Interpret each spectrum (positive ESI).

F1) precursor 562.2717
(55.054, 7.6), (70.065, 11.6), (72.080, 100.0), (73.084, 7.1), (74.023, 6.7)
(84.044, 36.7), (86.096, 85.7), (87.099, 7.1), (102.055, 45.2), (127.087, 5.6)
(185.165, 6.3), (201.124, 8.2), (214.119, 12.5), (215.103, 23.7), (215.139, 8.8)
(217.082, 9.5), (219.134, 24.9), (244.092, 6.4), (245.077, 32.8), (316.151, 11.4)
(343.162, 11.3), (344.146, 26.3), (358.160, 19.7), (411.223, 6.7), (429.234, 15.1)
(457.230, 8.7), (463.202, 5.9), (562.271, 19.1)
Likely formula C23H39N5O11 ([M+H]+, ion C23H40N5O11+). (p = 1.00). Eluted at 6.3 min.
Structure candidates for C23H39N5O11 [M+H]+, most likely first: CC(C)CC(NC(=O)C(CCC(=O)O)NC(=O)C(CC(=O)O)NC(=O)C(N)C(C)C)C(=O)NC(CO)C(=O)O (in silico) 0.08; CCC(C)C(NC(=O)C(CCC(=O)O)NC(=O)C(CC(=O)O)NC(=O)C(N)C(C)C)C(=O)NC(CO)C(=O)O (in silico) 0.04; something else 0.88
Peak formulas, by exact mass: 55.054: C4H7+; 70.065: C4H8N+; 72.080: C4H10N+; 74.023: C2H4NO2+; 84.044: C4H6NO+; 86.096: C5H12N+; 102.055: C4H8NO2+; 127.087: C6H11N2O+; 185.165: C10H21N2O+; 201.124: C9H17N2O3+; 214.119: C9H16N3O3+; 215.103: C9H15N2O4+; 215.139: C10H19N2O3+; 217.082: C8H13N2O5+; 219.134: C9H19N2O4+; 244.092: C9H14N3O5+; 245.077: C9H13N2O6+; 316.151: C13H22N3O6+; 343.162: C14H23N4O6+; 344.146: C14H22N3O7+; 358.160: C15H24N3O7+; 457.230: C20H33N4O8+; 562.271: C23H40N5O11+ (precursor)

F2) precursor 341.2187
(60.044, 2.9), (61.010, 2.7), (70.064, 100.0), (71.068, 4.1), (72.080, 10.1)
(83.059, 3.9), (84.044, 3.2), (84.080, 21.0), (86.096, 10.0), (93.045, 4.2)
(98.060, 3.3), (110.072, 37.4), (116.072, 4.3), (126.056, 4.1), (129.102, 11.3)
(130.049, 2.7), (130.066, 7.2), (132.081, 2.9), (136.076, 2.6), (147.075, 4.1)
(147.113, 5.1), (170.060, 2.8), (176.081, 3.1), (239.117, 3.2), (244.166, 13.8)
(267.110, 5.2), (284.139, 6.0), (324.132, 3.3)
Likely formula C16H28N4O4 ([M+H]+, ion C16H29N4O4+). (p = 0.96). Eluted at 6.3 min.
Peak formulas, by exact mass: 70.064: C4H8N+; 72.080: C4H10N+; 86.096: C5H12N+; 93.045: C5H5N2+; 110.072: C5H8N3+; 116.072: C5H10NO2+; 126.056: C6H8NO2+; 129.102: C6H13N2O+; 130.066: C9H8N+; 147.113: C6H15N2O2+; 244.166: C11H22N3O3+

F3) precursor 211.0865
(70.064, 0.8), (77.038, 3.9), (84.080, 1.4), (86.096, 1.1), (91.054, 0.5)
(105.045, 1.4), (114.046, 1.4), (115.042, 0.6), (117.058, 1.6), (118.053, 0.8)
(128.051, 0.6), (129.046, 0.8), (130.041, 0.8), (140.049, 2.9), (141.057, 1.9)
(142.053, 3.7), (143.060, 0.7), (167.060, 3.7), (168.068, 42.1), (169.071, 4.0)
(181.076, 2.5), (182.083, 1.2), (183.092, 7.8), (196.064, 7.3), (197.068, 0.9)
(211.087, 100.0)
[M+H]+ of Pyocyanin (C13H10N2O); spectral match. Cn1c2cccc(=O)c-2nc2ccccc21 The spectrum does not separate it from 2-Methoxyphenazine (COc1ccc2nc3ccccc3nc2c1). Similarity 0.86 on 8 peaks. Eluted at 6.3 min.
Peak formulas, by exact mass: 77.038: C6H5+; 91.054: C7H7+; 167.060: C11H7N2+; 168.068: C11H8N2+•; 181.076: C12H9N2+; 183.092: C12H11N2+; 196.064: C12H8N2O+•; 211.087: C13H11N2O+ (precursor)

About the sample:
Organism: Pseudomonas aeruginosa
MS platform: timsTOF Pro
Time: grown to OD600 about 2
Method: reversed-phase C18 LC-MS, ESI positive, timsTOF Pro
Extract: methanol
Strain: isolate ESP046
Medium: LB medium
Material: bacterial cell pellet
Dataset: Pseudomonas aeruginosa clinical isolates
